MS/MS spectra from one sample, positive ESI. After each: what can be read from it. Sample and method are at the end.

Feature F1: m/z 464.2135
135.0805/100 (C9H11O+); 85.0286/71 (C4H5O2+); 97.0285/54 (C5H5O2+); 145.0499/46 (C6H9O4+); 115.0391/37 (C5H7O3+); 133.0497/35 (C5H9O4+); 127.0391/35 (C6H7O3+); 153.0912/25 (C9H13O2+); 107.0491/19 (C7H7O+); 95.0492/16 (C6H7O+); 249.1120/7 (C14H17O4+); 231.1016/7 (C14H15O3+); 241.0709/6 (C11H13O6+); 219.1019/6 (C13H15O3+); 163.0598/5 (C6H11O5+); 179.0485/5 (C13H7O+); 223.0595/5 (C11H11O5+); 334.0328/5
Result: C20H34NO11+; most likely C20H30O11 as [M+NH4]+. No structure assigned. tR 2.4 min.

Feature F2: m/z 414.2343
85.0286/100 (C4H5O2+); 145.0496/73 (C6H9O4+); 97.0285/61 (C5H5O2+); 127.0391/47 (C6H7O3+); 115.0391/32 (C5H7O3+); 133.0496/31 (C5H9O4+); 163.0604/13 (C6H11O5+); 109.0285/10 (C6H5O2+); 241.0712/8; 259.0810/8; 223.0603/6 (C11H11O5+ (C6H25NO5 lost)); 91.0390/6 (C3H7O3+); 87.0443/4 (C4H7O2+); 99.0441/4 (C5H7O2+); 193.0493/4 (C10H9O4+)
Result: C17H36NO10+; most likely C17H32O10 as [M+NH4]+. No structure assigned. Likely class: Fatty Acyls. tR 2.4 min.
Possible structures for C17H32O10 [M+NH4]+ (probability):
  hexyl 6-O-pentopyranosylhexopyranoside, CCCCCCOC1OC(COC2OCC(O)C(O)C2O)C(O)C(O)C1O (42%)
  1-Hexanol arabinosylglucoside, CCCCCCOC1OC(COC2OC(CO)C(O)C2O)C(O)C(O)C1O (9%)
  something else (49%)

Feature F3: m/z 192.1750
192.1748/100 (precursor); 91.0543/38 (C7H7+ (C6H15N lost)); 128.0192/4; 133.0649/3; 174.0914/3
Result: Ion formula C13H22N+; adduct and structure open. tR 2.7 min.

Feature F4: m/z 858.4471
234.1341/100 (C10H20NO5+); 294.1544/40 (C12H24NO7+); 111.0806/33 (C7H11O+); 174.1130/30 (C8H16NO3+); 499.3066/25 (C30H43O6+); 481.2934/23 (C30H41O5+); 190.1432/9 (C9H20NO3+); 137.0962/9 (C9H13O+); 104.0707/9 (C4H10NO2+); 139.0758/9 (C8H11O2+); 189.1285/8; 112.0764/6 (C6H10NO+); 643.3504/6; 86.0967/6 (C5H12N+); 216.1235/6 (C10H18NO4+); 385.2335/6; 151.1115/6 (C10H15O+); 307.2062/6 (C22H27O+); 149.0965/6 (C10H13O+); 123.0802/6 (C8H11O+); 560.3139/6; 465.8678/6
Result: Ion formula C42H68NO17+; adduct and structure open. tR 2.9 min.

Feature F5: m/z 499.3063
111.0805/100 (C7H11O+); 481.2952/64 (C30H41O5+ (H2O lost)); 97.0649/40 (C6H9O+); 123.0805/38 (C8H11O+); 95.0493/38 (C6H7O+); 113.0598/37 (C6H9O2+); 369.2062/35 (C23H29O4+ (C7H14O2 lost)); 165.0913/35 (C10H13O2+); 139.0754/34 (C8H11O2+); 499.3060/28 (precursor); 189.1275/27 (C13H17O+); 159.1168/27 (C12H15+); 161.0963/26 (C11H13O+); 183.1171/26 (C14H15+); 135.0805/25 (C9H11O+); 145.1012/25 (C11H13+); 387.2169/25 (C23H31O5+ (C7H12O lost)); 187.1120/24 (C13H15O+); 171.1170/22 (C13H15+); 147.1169/21 (C11H15+); 175.1120/21 (C12H15O+); 107.0856/21 (C8H11+)
Result: Ion formula C30H43O6+; adduct and structure open. tR 3.2 min.

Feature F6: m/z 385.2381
385.2375/100 (precursor); 325.2166/96 (C22H29O2+ (C2H4O2 lost)); 367.2267/72 (C24H31O3+ (H2O lost)); 343.2266/58 (C22H31O3+ (C2H2O lost)); 307.2050/57 (C22H27O+ (C2H6O3 lost)); 147.1169/55 (C11H15+); 341.2127/49 (C22H29O3+ (C2H4O lost)); 223.1489/48 (C17H19+ (C7H14O4 lost)); 135.0804/45 (C9H11O+); 249.1642/44 (C19H21+ (C5H12O4 lost)); 291.1745/43 (C21H23O+ (C3H10O3 lost)); 349.2178/36 (C24H29O2+ (2 H2O lost)); 189.1277/36 (C13H17O+ (C11H16O3 lost)); 209.1326/28 (C16H17+ (C8H16O4 lost)); 137.0961/27 (C9H13O+); 247.1484/26; 145.1017/25 (C11H13+); 161.1324/25 (C12H17+); 109.1015/24 (C8H13+); 263.1798/23 (C20H23+ (C4H10O4 lost)); 175.1120/23 (C12H15O+); 265.1956/22 (C20H25+ (C4H8O4 lost))
Result: Ion formula C24H33O4+; adduct and structure open. Likely class: Steroids and steroid derivatives. May be an in-source fragment. tR 3.2 min.

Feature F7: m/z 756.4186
481.2956/100; 463.2855/38; 499.3066/29 (C30H43O6+); 184.0733/23; 95.0493/21 (C6H7O+); 97.0649/16 (C6H9O+); 161.0959/13 (C11H13O+); 189.1276/11 (C13H17O+); 111.0806/10 (C7H11O+); 231.1018/9 (C14H15O3+); 421.2739/8; 325.2173/7 (C22H29O2+); 159.1169/7 (C12H15+); 145.1012/7 (C11H13+); 175.1118/6 (C12H15O+); 151.1118/6 (C10H15O+); 199.1478/6 (C15H19+); 439.2874/6; 241.1595/6 (C17H21O+); 139.0754/4 (C8H11O2+)
Result: Level 3: related to the [M+NH4]+ ion of Cucurbitacin B 2-O-beta-D-glucoside, CC(=O)OC(C)(C)C=CC(=O)C(C)(O)C1C(O)CC2(C)C3CC=C4C(CC(OC5OC(CO)C(O)C(O)C5O)C(=O)C4(C)C)C3(C)C(=O)CC12C, with +H2O (+18.0106 Da). That gives C38H62NO14+. Treat the relationship as a lead only. tR 3.3 min.

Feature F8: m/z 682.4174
385.2377/100 (C24H33O4+); 325.2161/65 (C22H29O2+); 367.2273/62 (C24H31O3+); 343.2271/46 (C22H31O3+); 83.0857/44 (C6H11+); 189.1274/39 (C13H17O+); 109.1013/37 (C8H13+); 307.2053/30 (C22H27O+); 467.3155/29; 147.1170/29 (C11H15+); 403.2486/28 (C24H35O5+); 145.1013/22 (C11H13+); 137.0962/21 (C9H13O+); 107.0856/18 (C8H11+); 151.1120/18 (C10H15O+); 135.0804/15 (C9H11O+); 179.1070/15 (C11H15O2+); 171.1170/14 (C13H15+); 223.1482/14 (C17H19+); 349.2169/13 (C24H29O2+); 149.0962/12 (C10H13O+); 341.2115/12 (C22H29O3+)
Result: C36H60NO11+; most likely C36H56O11 as [M+NH4]+. No structure assigned. Likely class: Steroids and steroid derivatives. tR 3.3 min.

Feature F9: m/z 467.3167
109.1012/100 (C8H13+); 151.1119/58 (C10H15O+); 467.3153/48 (precursor); 123.1168/30 (C9H15+); 147.1169/29 (C11H15+); 107.0855/27 (C8H11+); 189.1274/23 (C13H17O+); 159.1170/22 (C12H15+); 109.0648/21 (C7H9O+); 81.0701/21 (C6H9+); 171.1172/17 (C13H15+); 449.3057/17 (C30H41O3+ (H2O lost)); 95.0492/15 (C6H7O+); 133.1008/15 (C10H13+); 149.0962/15 (C10H13O+); 161.1325/14 (C12H17+); 121.1014/14 (C9H13+); 119.0856/14 (C9H11+); 145.1015/13 (C11H13+); 105.0699/13 (C8H9+); 187.1119/12 (C13H15O+); 95.0854/12 (C7H11+)
Result: Ion formula C30H43O4+; adduct and structure open. tR 3.3 min.

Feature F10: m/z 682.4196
385.2377/100 (C24H33O4+); 367.2273/57 (C24H31O3+); 325.2165/56 (C22H29O2+); 343.2272/47 (C22H31O3+); 189.1275/42 (C13H17O+); 83.0857/42 (C6H11+); 109.1013/41 (C8H13+); 467.3147/30; 307.2049/25 (C22H27O+); 403.2486/24 (C24H35O5+); 147.1169/24 (C11H15+); 145.1012/22 (C11H13+); 137.0961/22 (C9H13O+); 107.0855/19 (C8H11+); 135.0805/19 (C9H11O+); 151.1117/17 (C10H15O+); 171.1169/14 (C13H15+); 349.2166/14 (C24H29O2+); 159.1172/13 (C12H15+); 179.1069/13 (C11H15O2+); 223.1481/12 (C17H19+); 341.2105/11 (C22H29O3+)
Result: C36H60NO11+; most likely C36H56O11 as [M+NH4]+. No structure assigned. Likely class: Steroids and steroid derivatives. tR 3.4 min.

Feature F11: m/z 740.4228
483.3100/100 (C30H43O5+); 465.2999/49; 137.0963/28 (C9H13O+); 95.0492/13 (C6H7O+); 501.3196/12 (C30H45O6+); 171.1167/10 (C13H15+); 97.0651/9 (C6H9O+); 163.1126/8 (C11H15O+); 447.2892/8; 93.0701/8 (C7H9+); 285.1823/7; 107.0854/7 (C8H11+); 161.0968/7 (C11H13O+); 603.7496/7; 135.1172/7 (C10H15+); 151.1120/7 (C10H15O+); 159.1166/7 (C12H15+); 149.0965/6 (C10H13O+); 123.0803/6 (C8H11O+); 507.5448/6; 270.7364/6; 111.0807/6 (C7H11O+)
Result: C38H62NO13+; most likely C38H58O13 as [M+NH4]+. No structure assigned. Likely class: Steroids and steroid derivatives. tR 3.4 min.
Possible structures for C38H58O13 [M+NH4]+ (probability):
  CC(=O)OC(C)(C)C=CC(=O)C(C)(O)C1C(O)CC2(C)C3CC=C4C(CC(OC5OC(CO)C(O)C(O)C5O)C(O)C4(C)C)C3(C)C(=O)CC12C (20%)
  something else (80%)

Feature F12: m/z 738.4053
481.2950/100 (C30H41O5+); 463.2844/41; 499.3046/32 (C30H43O6+); 500.3084/31 (C22H46NO11+); 111.0804/28 (C7H11O+); 95.0493/21 (C6H7O+); 482.3011/20; 189.1273/16 (C13H17O+); 97.0648/16 (C6H9O+); 139.0755/14 (C8H11O2+); 159.1171/14 (C12H15+); 123.0807/13 (C8H11O+); 171.1169/12 (C13H15+); 107.0855/12 (C8H11+); 109.1011/11 (C8H13+); 161.0964/11 (C11H13O+); 147.1169/7 (C11H15+); 135.0808/7 (C9H11O+); 133.1013/6 (C10H13+); 231.1019/6 (C14H15O3+); 183.1172/6 (C14H15+); 137.0963/6 (C9H13O+)
Result: Ion formula C38H60NO13+; adduct and structure open. Likely class: Steroids and steroid derivatives. tR 3.4 min.

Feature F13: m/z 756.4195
481.2953/100; 184.0733/45; 499.3060/42 (C30H43O6+); 463.2845/38; 95.0492/18 (C6H7O+); 97.0649/17 (C6H9O+); 189.1276/15 (C13H17O+); 111.0806/12 (C7H11O+); 161.0963/11 (C11H13O+); 187.1114/10 (C13H15O+); 175.1119/10 (C12H15O+); 307.2077/9; 445.2714/8; 325.2166/5 (C22H29O2+); 421.2768/5; 145.1014/5 (C11H13+); 86.0967/5; 147.1170/4 (C11H15+); 119.0855/4 (C9H11+); 241.1599/4 (C17H21O+)
Result: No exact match. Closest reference: Cucurbitacin B 2-O-beta-D-glucoside, CC(=O)OC(C)(C)C=CC(=O)C(C)(O)C1C(O)CC2(C)C3CC=C4C(CC(OC5OC(CO)C(O)C(O)C5O)C(=O)C4(C)C)C3(C)C(=O)CC12C ([M+NH4]+ 738.4059), shifted by +18.0106 (+H2O). That gives C38H62NO14+. Treat the relationship as a lead only. tR 3.4 min.

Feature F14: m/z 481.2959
481.2953/100 (precursor); 95.0492/92 (C6H7O+); 97.0649/38 (C6H9O+); 161.0962/32 (C11H13O+); 175.1120/32 (C12H15O+); 189.1277/30 (C13H17O+); 135.0806/29 (C9H11O+); 147.1169/27 (C11H15+); 145.1014/26 (C11H13+); 463.2857/25 (C30H39O4+ (H2O lost)); 111.0805/25 (C7H11O+); 149.0962/24 (C10H13O+); 159.1168/24 (C12H15+); 105.0701/23 (C8H9+); 187.1120/23 (C13H15O+); 171.1169/23 (C13H15+); 107.0857/22 (C8H11+); 241.1582/21 (C17H21O+); 123.0805/21 (C8H11O+); 119.0857/21 (C9H11+); 133.1013/20 (C10H13+); 157.1016/17 (C12H13+)
Result: Ion formula C30H41O5+; adduct and structure open. Likely class: Steroids and steroid derivatives. tR 3.4 min.

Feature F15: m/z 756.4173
481.2950/100; 184.0733/43 (C9H12O4+•); 463.2831/40; 499.3059/33 (C30H43O6+); 111.0804/15 (C7H11O+); 97.0650/15 (C6H9O+); 95.0491/12 (C6H7O+); 161.0961/12 (C11H13O+); 189.1277/11 (C13H17O+); 147.1166/6 (C11H15+); 481.3590/6; 175.1121/6 (C12H15O+); 421.2744/4; 109.1015/4 (C8H13+)
Result: Level 4: C38H62NO14+. tR 3.4 min.

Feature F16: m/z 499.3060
95.0492/100 (C6H7O+); 97.0649/94 (C6H9O+); 161.0963/88 (C11H13O+); 481.2950/82 (C30H41O5+ (H2O lost)); 111.0805/59 (C7H11O+); 189.1273/57 (C13H17O+); 463.2855/46 (C30H39O4+ (2 H2O lost)); 147.1169/43 (C11H15+); 145.1011/40 (C11H13+); 159.1169/38 (C12H15+); 105.0699/38 (C8H9+); 133.1013/33 (C10H13+); 175.1119/33 (C12H15O+); 107.0857/32 (C8H11+); 171.1170/29 (C13H15+); 187.1116/28 (C13H15O+); 241.1585/28 (C17H21O+); 119.0855/26 (C9H11+); 265.1953/23 (C20H25+); 199.1488/23 (C15H19+); 137.0958/22 (C9H13O+); 149.0964/22 (C10H13O+)
Result: Ion formula C30H43O6+; adduct and structure open. Likely class: Steroids and steroid derivatives. tR 3.5 min.

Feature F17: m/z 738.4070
481.2953/100 (C30H41O5+); 463.2843/57; 95.0492/43 (C6H7O+); 625.3389/40; 161.0962/33 (C11H13O+); 111.0806/31 (C7H11O+); 135.0805/29 (C9H11O+); 97.0649/26 (C6H9O+); 189.1276/22 (C13H17O+); 149.0963/21 (C10H13O+); 445.2740/21; 325.2159/19 (C22H29O2+); 123.0804/19 (C8H11O+); 175.1120/18 (C12H15O+); 159.1170/16 (C12H15+); 171.1168/15 (C13H15+); 643.3478/15; 133.1012/15 (C10H13+); 187.1119/14 (C13H15O+); 139.0754/14 (C8H11O2+); 203.1431/14 (C14H19O+); 241.1590/13 (C17H21O+)
Result: C38H56O13, [M+NH4]+: Cucurbitacin B 2-O-beta-D-glucoside or an isomer (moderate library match). CC12C(=O)CC3(C)C(C(C)(O)C(=O)C=CC(C)(C)OC(C)=O)C(O)CC3(C)C1CC=C1C2CC(OC2OC(CO)C(O)C(O)C2O)C(=O)C1(C)C. tR 3.5 min.

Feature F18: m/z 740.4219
113.0961/100 (C7H13O+); 483.3102/34 (C30H43O5+); 95.0856/27 (C7H11+); 465.3001/26; 627.3526/16 (C36H51O9+ (C2H11NO4 lost)); 135.0805/16 (C9H11O+); 149.0964/16 (C10H13O+); 167.1069/15 (C10H15O2+); 123.0805/14 (C8H11O+); 163.1118/13 (C11H15O+); 645.3638/12 (C36H53O10+ (C2H9NO3 lost)); 447.2909/11; 175.1120/10 (C12H15O+); 121.1011/10 (C9H13+); 189.1273/9 (C13H17O+); 501.3217/8 (C30H45O6+); 171.1167/8 (C13H15+); 609.3437/8 (C36H49O8+ (C2H13NO5 lost)); 107.0857/8 (C8H11+); 97.0284/7 (C5H5O2+); 141.0912/7 (C8H13O2+); 159.1166/7 (C12H15+)
Result: C38H62NO13+; most likely C38H58O13 as [M+NH4]+. No structure assigned. Likely class: Steroids and steroid derivatives. tR 3.5 min.
Possible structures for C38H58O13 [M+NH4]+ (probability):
  Arvenin II, CC(=O)OC(C)(C)CCC(=O)C(C)(O)C1C(O)CC2(C)C3CC=C4C(CC(OC5OC(CO)C(O)C(O)C5O)C(=O)C4(C)C)C3(C)C(=O)CC12C (26%)
  something else (74%)

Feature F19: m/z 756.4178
481.2952/100; 463.2847/43; 499.3056/29 (C30H43O6+); 184.0735/28; 95.0493/17 (C6H7O+); 189.1277/13 (C13H17O+); 161.0962/12 (C11H13O+); 97.0649/11 (C6H9O+); 147.1171/9 (C11H15+); 111.0803/8 (C7H11O+); 123.0809/8 (C8H11O+); 445.2735/7; 439.2821/7; 145.1011/7 (C11H13+); 151.1122/7 (C10H15O+); 175.1119/7 (C12H15O+); 159.1171/4 (C12H15+); 265.1959/4; 163.1115/4 (C11H15O+); 421.2751/4; 161.1319/4 (C12H17+); 187.1118/4 (C13H15O+)
Result: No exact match. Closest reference: Cucurbitacin B 2-O-beta-D-glucoside, CC(=O)OC(C)(C)C=CC(=O)C(C)(O)C1C(O)CC2(C)C3CC=C4C(CC(OC5OC(CO)C(O)C(O)C5O)C(=O)C4(C)C)C3(C)C(=O)CC12C ([M+NH4]+ 738.4059), shifted by +18.0106 (+H2O). Ion formula C38H62NO14+. The scaffold is a hypothesis. tR 3.5 min.

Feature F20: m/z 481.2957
481.2974/100 (precursor); 95.0493/66 (C6H7O+); 147.1167/26 (C11H15+); 97.0649/21 (C6H9O+); 189.1269/13 (C13H17O+); 171.1169/13 (C13H15+); 123.0806/11 (C8H11O+); 159.1170/11 (C12H15+); 111.0809/11 (C7H11O+); 145.1014/10 (C11H13+); 175.1121/9 (C12H15O+); 463.2829/9 (C30H39O4+ (H2O lost)); 109.1016/8 (C8H13+); 161.1318/8 (C12H17+); 119.0854/7 (C9H11+); 260.8873/7; 180.7875/7; 300.9485/7; 143.0855/7 (C11H11+); 197.1328/7 (C15H17+); 135.0795/7; 105.0702/7 (C8H9+)
Result: Ion formula C30H41O5+; adduct and structure open. Likely class: Steroids and steroid derivatives. tR 3.5 min.

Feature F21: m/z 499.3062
97.0649/100 (C6H9O+); 95.0492/94 (C6H7O+); 481.2955/75 (C30H41O5+ (H2O lost)); 161.0966/70 (C11H13O+); 189.1280/64 (C13H17O+); 111.0806/59 (C7H11O+); 147.1174/48 (C11H15+); 463.2820/48; 119.0856/37 (C9H11+); 133.1011/37 (C10H13+); 171.1166/35 (C13H15+); 175.1115/28 (C12H15O+); 105.0699/27 (C8H9+); 151.1118/27 (C10H15O+); 145.1017/26 (C11H13+); 159.1167/25 (C12H15+); 123.0804/25 (C8H11O+); 265.1961/24 (C20H25+); 107.0855/23 (C8H11+); 109.1013/23 (C8H13+); 199.1479/20 (C15H19+); 161.1329/15 (C12H17+)
Result: Ion formula C30H43O6+; adduct and structure open. Likely class: Steroids and steroid derivatives. tR 3.6 min.

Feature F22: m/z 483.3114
483.3117/100 (precursor); 95.0493/73 (C6H7O+); 139.0754/67 (C8H11O2+); 465.3002/62 (C30H41O4+ (H2O lost)); 97.0648/55 (C6H9O+); 111.0805/53 (C7H11O+); 123.0807/49 (C8H11O+); 133.1012/36 (C10H13+); 187.1124/34 (C13H15O+); 447.2903/33 (C30H39O3+ (2 H2O lost)); 171.1165/30 (C13H15+); 159.1166/30 (C12H15+); 119.0856/28 (C9H11+); 95.0856/28 (C7H11+); 147.1170/24 (C11H15+); 107.0857/24 (C8H11+); 145.1012/23 (C11H13+); 121.1012/22 (C9H13+); 285.1852/22; 137.0959/21 (C9H13O+); 105.0700/20 (C8H9+); 197.1324/13 (C15H17+)
Result: Level 3: related to the [M+H-2H2O]+ ion of Cucurbitacin D, CC(C)(O)C=CC(=O)C(C)(O)C1C(O)CC2(C)C3CC=C4C(CC(O)C(=O)C4(C)C)C3(C)C(=O)CC12C, with +H2 (+2.0157 Da). Ion formula C30H43O5+. The link is tentative. Co-elutes with F18, which gives this ion as a fragment: possibly formed in the source. tR 3.6 min.

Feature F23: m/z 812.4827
173.1327/100 (C13H17+); 109.1014/61 (C8H13+); 245.1898/21 (C17H25O+); 107.0858/16 (C8H11+); 227.1794/16 (C17H23+); 131.0857/16 (C10H11+); 171.1172/14 (C13H15+); 435.3260/8 (C30H43O2+); 189.1278/8 (C13H17O+); 95.0857/7 (C7H11+); 135.1171/6 (C10H15+); 133.1012/6 (C10H13+); 135.0801/6 (C9H11O+); 327.2318/5 (C22H31O2+); 187.1490/5 (C14H19+); 147.1170/5 (C11H15+); 309.2226/5 (C22H29O+); 203.1799/5 (C15H23+); 161.1321/5 (C12H17+); 666.8561/5; 417.3191/4; 201.1287/4
Result: C42H70NO14+; most likely C42H66O14 as [M+NH4]+. No structure assigned. tR 3.6 min.

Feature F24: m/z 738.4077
481.2953/100 (C30H41O5+); 463.2846/42; 95.0492/22 (C6H7O+); 499.3056/18; 161.0963/17 (C11H13O+); 97.0650/15 (C6H9O+); 189.1275/14 (C13H17O+); 111.0806/14 (C7H11O+); 147.1168/10 (C11H15+); 421.2739/9 (C28H37O3+); 175.1122/9 (C12H15O+); 445.2729/8; 123.0806/8 (C8H11O+); 325.2168/8 (C22H29O2+); 241.1590/7 (C17H21O+); 139.0757/6 (C8H11O2+); 265.1941/6 (C20H25+); 107.0857/6 (C8H11+); 159.1169/6 (C12H15+); 171.1172/6 (C13H15+); 187.1121/6 (C13H15O+); 145.1014/6 (C11H13+)
Result: Cucurbitacin B 2-O-beta-D-glucoside, C38H56O13, [M+NH4]+, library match (level 2). SMILES CC(=O)OC(C)(C)C=CC(=O)C(C)(O)C1C(O)CC2(C)C3CC=C4C(CC(OC5OC(CO)C(O)C(O)C5O)C(=O)C4(C)C)C3(C)C(=O)CC12C Isomers are not excluded. tR 3.6 min.

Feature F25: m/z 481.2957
481.2950/100 (precursor); 95.0492/72 (C6H7O+); 189.1275/34 (C13H17O+); 147.1169/20 (C11H15+); 97.0649/18 (C6H9O+); 145.1011/17 (C11H13+); 463.2828/16 (C30H39O4+ (H2O lost)); 105.0700/14 (C8H9+); 171.1169/9 (C13H15+); 123.0805/8 (C8H11O+); 111.0808/8 (C7H11O+); 175.1124/8 (C12H15O+); 161.1322/7 (C12H17+); 133.1007/7 (C10H13+); 121.1011/7 (C9H13+); 159.1170/7 (C12H15+); 157.1005/7 (C12H13+); 187.1117/6 (C13H15O+); 173.0951/6; 223.1478/6 (C17H19+); 231.1019/6 (C14H15O3+); 107.0854/5 (C8H11+)
Result: Ion formula C30H41O5+; adduct and structure open. Likely class: Steroids and steroid derivatives. tR 3.6 min.

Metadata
Source: Cucumis melo and Bacillus subtilis
Mass spectrometer: Q Exactive
Preparation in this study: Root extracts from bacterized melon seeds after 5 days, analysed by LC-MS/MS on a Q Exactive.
Sample metadata: setting: root position: mitad; time: 5 days; strain: FZB42; material: seed root
Data set: Bacterized roots 3
Accession: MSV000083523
